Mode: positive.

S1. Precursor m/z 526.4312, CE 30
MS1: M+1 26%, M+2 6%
{87.0439, 3%}
{88.1120, 3%}
{89.0595, 84%}
{107.0698, 2%}
{133.0858, 100%}
{149.1167, 2%}
{177.1120, 28%}
{195.1228, 2%}
{221.1378, 3%}
{239.1491, 5%} = C10H23O6+
{283.1750, 5%} = C12H27O7+
{327.2012, 31%} = C14H31O8+
-> Likely formula C27H56O8 ([M+NH4]+, ion C27H60NO8+). (p = 0.99). Observed at 24.5 min.
Possible structures for C27H56O8 [M+NH4]+ (probability): CCCCCCCCCCCCCOCCOCCOCCOCCOCCOCCOCCO, p=0.19; CCCCCCCCCCCC(C)OCCOCCOCCOCCOCCOCCOCCO (in silico), p=0.10; not listed, p=0.71

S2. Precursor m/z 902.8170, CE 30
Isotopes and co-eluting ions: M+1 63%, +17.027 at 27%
{95.0851, 53%} = C7H11+
{121.1010, 37%} = C9H13+
{294.9864, 32%}
{589.5213, 100%}
{603.5365, 91%}
{617.5529, 80%}
-> Lipid: TG 54:3 (C57H104O6, [M+NH4]+). Sum composition; the individual chains are not resolved. Observed at 24.4 min.

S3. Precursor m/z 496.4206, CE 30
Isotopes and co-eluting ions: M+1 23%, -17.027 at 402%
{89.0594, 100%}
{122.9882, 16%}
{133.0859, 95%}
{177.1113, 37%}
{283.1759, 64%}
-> Likely formula C26H54O7 ([M+NH4]+, ion C26H58NO7+). (p = 0.91). Observed at 24.4 min.
Possible structures for C26H54O7 [M+NH4]+ (probability): 3,6,9,12,15,18-Hexaoxadotriacontan-1-ol, CCCCCCCCCCCCCCOCCOCCOCCOCCOCCOCCO, p=0.30; CCCCCCCCCCCCC(C)OCCOCCOCCOCCOCCOCCO (in silico), p=0.07; not listed, p=0.63

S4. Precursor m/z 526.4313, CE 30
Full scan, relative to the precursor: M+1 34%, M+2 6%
{59.0490, 2%}
{87.0438, 2%}
{88.1120, 3%}
{89.0595, 90%}
{102.1275, 2%}
{133.0858, 100%}
{149.1170, 2%}
{177.1120, 27%}
{221.1383, 4%}
{239.1491, 5%} = C10H23O6+
{283.1754, 5%} = C12H27O7+
{327.2013, 33%} = C14H31O8+
-> Likely formula C27H56O8 ([M+NH4]+, ion C27H60NO8+). (p = 0.99). Observed at 24.4 min.
Possible structures for C27H56O8 [M+NH4]+ (probability): CCCCCCCCCCCCCOCCOCCOCCOCCOCCOCCOCCO, p=0.19; CCCCCCCCCCCC(C)OCCOCCOCCOCCOCCOCCOCCO (in silico), p=0.10; not listed, p=0.71

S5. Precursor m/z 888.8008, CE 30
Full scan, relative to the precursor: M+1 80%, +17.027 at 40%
{95.0854, 32%} = C7H11+
{291.0908, 31%}
{589.5214, 47%}
{603.5348, 100%} = C39H71O4+
-> Likely formula C56H102O6 ([M+NH4]+, ion C56H106NO6+). Class: Glycerolipids. (p = 0.94). Observed at 24.4 min.

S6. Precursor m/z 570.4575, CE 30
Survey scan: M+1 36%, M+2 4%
{89.0595, 100%} = C4H9O2+
{133.0856, 93%} = C6H13O3+
{151.8930, 7%}
{177.1125, 21%} = C8H17O4+
{178.1112, 7%}
{371.2274, 22%} = C16H35O9+
-> Likely formula C29H60O9 ([M+NH4]+, ion C29H64NO9+). (p = 0.96). Observed at 24.5 min.
Possible structures for C29H60O9 [M+NH4]+ (probability): CCCCCCCCCCCC(C)OCCOCCOCCOCCOCCOCCOCCOCCO, p=0.26; CCCCCCCCCCCCCOCCOCCOCCOCCOCCOCCOCCOCCO, p=0.14; CCCCCCCCCCC(CC)OCCOCCOCCOCCOCCOCCOCCOCCO (in silico), p=0.04; CCCCCCC(CCCCCC)OCCOCCOCCOCCOCCOCCOCCOCCO (in silico), p=0.03; not listed, p=0.53

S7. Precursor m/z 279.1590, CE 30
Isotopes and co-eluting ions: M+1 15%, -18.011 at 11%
{83.0572, 5%}
{121.9713, 5%}
{140.8245, 5%}
{149.0231, 100%} = C8H5O3+
{166.9443, 5%}
{171.1997, 5%}
-> Ion formula C16H23O4+; adduct and structure open. (p = 0.99). Observed at 24.4 min.
Possible structures for C16H22O4 [M+H]+ (probability): Dibutyl phthalate, CCCCOC(=O)c1ccccc1C(=O)OCCCC, p=0.15; Octyl hydrogen phthalate, CCCCCCCCOC(=O)c1ccccc1C(=O)O, p=0.05; Diisobutyl phthalate, CC(C)COC(=O)c1ccccc1C(=O)OCC(C)C, p=0.05; not listed, p=0.75

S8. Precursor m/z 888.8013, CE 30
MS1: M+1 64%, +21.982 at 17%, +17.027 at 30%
{178.8159, 29%}
{239.7573, 35%}
{589.5204, 100%}
{603.5340, 70%} = C39H71O4+
{872.8722, 35%}
-> [M+NH4]+ of TG 53:3, C56H102O6 (rule-based lipid annotation). Only the total of carbons and double bonds is known. Observed at 24.5 min.

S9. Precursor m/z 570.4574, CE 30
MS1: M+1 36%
{61.9452, 6%}
{89.0595, 96%} = C4H9O2+
{133.0858, 100%} = C6H13O3+
{177.1120, 32%} = C8H17O4+
{283.1768, 10%}
{371.2291, 14%}
-> Likely formula C29H60O9 ([M+NH4]+, ion C29H64NO9+). (p = 0.96). Observed at 24.4 min.
Possible structures for C29H60O9 [M+NH4]+ (probability): CCCCCCCCCCCC(C)OCCOCCOCCOCCOCCOCCOCCOCCO, p=0.26; CCCCCCCCCCCCCOCCOCCOCCOCCOCCOCCOCCOCCO, p=0.14; CCCCCCCCCCC(CC)OCCOCCOCCOCCOCCOCCOCCOCCO (in silico), p=0.04; CCCCCCC(CCCCCC)OCCOCCOCCOCCOCCOCCOCCOCCO (in silico), p=0.03; not listed, p=0.53

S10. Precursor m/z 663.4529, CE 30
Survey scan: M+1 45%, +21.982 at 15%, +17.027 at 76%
{383.1406, 5%} = C22H24O4P+
{439.2032, 27%} = C26H32O4P+
{495.2657, 100%} = C30H40O4P+
{496.2694, 7%}
{551.3284, 60%} = C34H48O4P+
{552.3317, 4%}
{607.3908, 23%} = C38H56O4P+
{608.3952, 2%}
{663.4622, 13%}
-> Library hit: Tris(2,4-di-tert-butylphenyl)phosphate; C42H63O4P; [M+H]+; CC(C)(C)c1ccc(OP(=O)(Oc2ccc(C(C)(C)C)cc2C(C)(C)C)Oc2ccc(C(C)(C)C)cc2C(C)(C)C)c(C(C)(C)C)c1. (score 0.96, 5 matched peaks). Observed at 24.4 min.

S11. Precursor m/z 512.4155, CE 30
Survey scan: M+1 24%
{75.0840, 16%}
{78.9177, 13%}
{89.0593, 100%} = C4H9O2+
{133.0857, 85%} = C6H13O3+
{177.1126, 22%} = C8H17O4+
{319.9831, 12%}
{322.7125, 14%}
{327.1996, 34%}
{443.1490, 14%}
-> Likely formula C26H54O8 ([M+NH4]+, ion C26H58NO8+). (p = 0.94). Observed at 24.4 min.
Possible structures for C26H54O8 [M+NH4]+ (probability): Dodecylheptaglycol, CCCCCCCCCCCCOCCOCCOCCOCCOCCOCCOCCO, p=0.30; CCCCCCCCCCC(C)OCCOCCOCCOCCOCCOCCOCCO (in silico), p=0.05; not listed, p=0.65

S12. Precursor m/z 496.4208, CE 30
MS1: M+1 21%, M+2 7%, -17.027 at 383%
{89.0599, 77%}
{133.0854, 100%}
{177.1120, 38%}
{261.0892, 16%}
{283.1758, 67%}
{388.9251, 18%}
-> Likely formula C26H54O7 ([M+NH4]+, ion C26H58NO7+). Class: Organooxygen compounds. (p = 0.90). Observed at 24.5 min.
Possible structures for C26H54O7 [M+NH4]+ (probability): 3,6,9,12,15,18-Hexaoxadotriacontan-1-ol, CCCCCCCCCCCCCCOCCOCCOCCOCCOCCOCCO, p=0.30; CCCCCCCCCCCCC(C)OCCOCCOCCOCCOCCOCCO (in silico), p=0.07; not listed, p=0.63

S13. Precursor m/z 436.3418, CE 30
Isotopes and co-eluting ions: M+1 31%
{57.0698, 8%} = C4H9+
{71.0854, 14%} = C5H11+
{113.1319, 2%}
{149.0231, 100%} = C8H5O3+
{167.0337, 23%} = C8H7O4+
-> Likely formula C26H42O4 ([M+NH4]+, ion C26H46NO4+). (p = 0.96). Observed at 24.4 min.

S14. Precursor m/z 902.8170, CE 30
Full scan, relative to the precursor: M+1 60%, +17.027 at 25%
{95.0852, 78%} = C7H11+
{160.1182, 61%}
{336.2546, 82%}
{589.5232, 78%}
{603.5367, 100%}
{617.5501, 94%} = C40H73O4+
-> Lipid: TG 54:3 (C57H104O6, [M+NH4]+). Observed at 24.5 min.

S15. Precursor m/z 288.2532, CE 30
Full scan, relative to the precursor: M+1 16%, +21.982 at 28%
{88.0755, 39%} = C4H10NO+
{106.0860, 100%} = C4H12NO2+
{136.8924, 6%}
{163.8920, 7%}
{227.2004, 19%} = C14H27O2+
{288.2536, 13%} = C16H34NO3+ (precursor)
-> [M+H]+ of C16H33NO3: Lauryl diethanolamide, CCCCCCCCCCCC(=O)N(CCO)CCO, or an isomer much like it. (p = 0.99). Observed at 24.4 min.
Possible structures for C16H33NO3 [M+H]+ (probability): Lauryl diethanolamide, CCCCCCCCCCCC(=O)N(CCO)CCO, p=0.16; not listed, p=0.84

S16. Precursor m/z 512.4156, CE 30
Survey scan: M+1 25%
{60.9670, 11%}
{89.0595, 83%} = C4H9O2+
{133.0857, 100%} = C6H13O3+
{177.1125, 23%} = C8H17O4+
{327.2036, 22%}
{356.0425, 11%}
{462.9978, 11%}
-> Likely formula C26H54O8 ([M+NH4]+, ion C26H58NO8+). (p = 0.95). Observed at 24.5 min.
Possible structures for C26H54O8 [M+NH4]+ (probability): Dodecylheptaglycol, CCCCCCCCCCCCOCCOCCOCCOCCOCCOCCOCCO, p=0.30; CCCCCCCCCCC(C)OCCOCCOCCOCCOCCOCCOCCO (in silico), p=0.05; not listed, p=0.65

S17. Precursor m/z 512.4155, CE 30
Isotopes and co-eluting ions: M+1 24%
{63.9314, 11%}
{89.0595, 100%} = C4H9O2+
{133.0853, 79%} = C6H13O3+
{177.1132, 15%}
{256.2618, 11%}
{327.2020, 27%}
-> Likely formula C26H54O8 ([M+NH4]+, ion C26H58NO8+). Class: Organooxygen compounds. (p = 0.96). Observed at 24.3 min.
Possible structures for C26H54O8 [M+NH4]+ (probability): Dodecylheptaglycol, CCCCCCCCCCCCOCCOCCOCCOCCOCCOCCOCCO, p=0.30; CCCCCCCCCCC(C)OCCOCCOCCOCCOCCOCCOCCO (in silico), p=0.05; not listed, p=0.65

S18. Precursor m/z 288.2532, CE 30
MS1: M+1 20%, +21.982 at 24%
{62.0630, 6%}
{64.9024, 6%}
{75.9928, 6%}
{88.0755, 46%} = C4H10NO+
{106.0860, 100%} = C4H12NO2+
{227.2010, 24%} = C14H27O2+
{288.2548, 18%} = C16H34NO3+ (precursor)
-> [M+H]+ of C16H33NO3: Lauryl diethanolamide, CCCCCCCCCCCC(=O)N(CCO)CCO, or an isomer much like it. (p = 0.99). Observed at 24.5 min.
Possible structures for C16H33NO3 [M+H]+ (probability): Lauryl diethanolamide, CCCCCCCCCCCC(=O)N(CCO)CCO, p=0.16; not listed, p=0.84

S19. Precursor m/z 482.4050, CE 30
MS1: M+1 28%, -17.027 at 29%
{89.0595, 100%}
{133.0856, 96%}
{177.1124, 30%}
{179.8303, 10%}
{248.2639, 10%}
{283.1753, 55%} = C12H27O7+
-> Likely formula C25H52O7 ([M+NH4]+, ion C25H56NO7+). (p = 0.93). Observed at 24.4 min.
Possible structures for C25H52O7 [M+NH4]+ (probability): CCCCCCCCCCCCCOCCOCCOCCOCCOCCOCCO, p=0.28; CCCCCCCCCCCC(C)OCCOCCOCCOCCOCCOCCO (in silico), p=0.06; not listed, p=0.66

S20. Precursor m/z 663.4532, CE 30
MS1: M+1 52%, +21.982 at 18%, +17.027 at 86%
{383.1406, 4%} = C22H24O4P+
{439.2032, 28%} = C26H32O4P+
{495.2657, 100%} = C30H40O4P+
{496.2688, 7%}
{551.3286, 59%} = C34H48O4P+
{552.3317, 5%}
{607.3913, 22%} = C38H56O4P+
{663.4614, 13%}
-> C42H63O4P, seen as [M+H]+. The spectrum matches Tris(2,4-di-tert-butylphenyl)phosphate, CC(C)(C)c1ccc(OP(=O)(Oc2ccc(C(C)(C)C)cc2C(C)(C)C)Oc2ccc(C(C)(C)C)cc2C(C)(C)C)c(C(C)(C)C)c1 (MSI level 2). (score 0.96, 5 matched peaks). Observed at 24.3 min.

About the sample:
Sample origin: Caenorhabditis elegans
Instrument: Thermo Orbitrap ID-X Tribrid
Genotype: wild type
Medium: NGM plates with OP50, 51 mM NaCl
Time: day 1 adult
Method: positive mode lipidomics, C18
Material: whole worms (day 1 adults)
This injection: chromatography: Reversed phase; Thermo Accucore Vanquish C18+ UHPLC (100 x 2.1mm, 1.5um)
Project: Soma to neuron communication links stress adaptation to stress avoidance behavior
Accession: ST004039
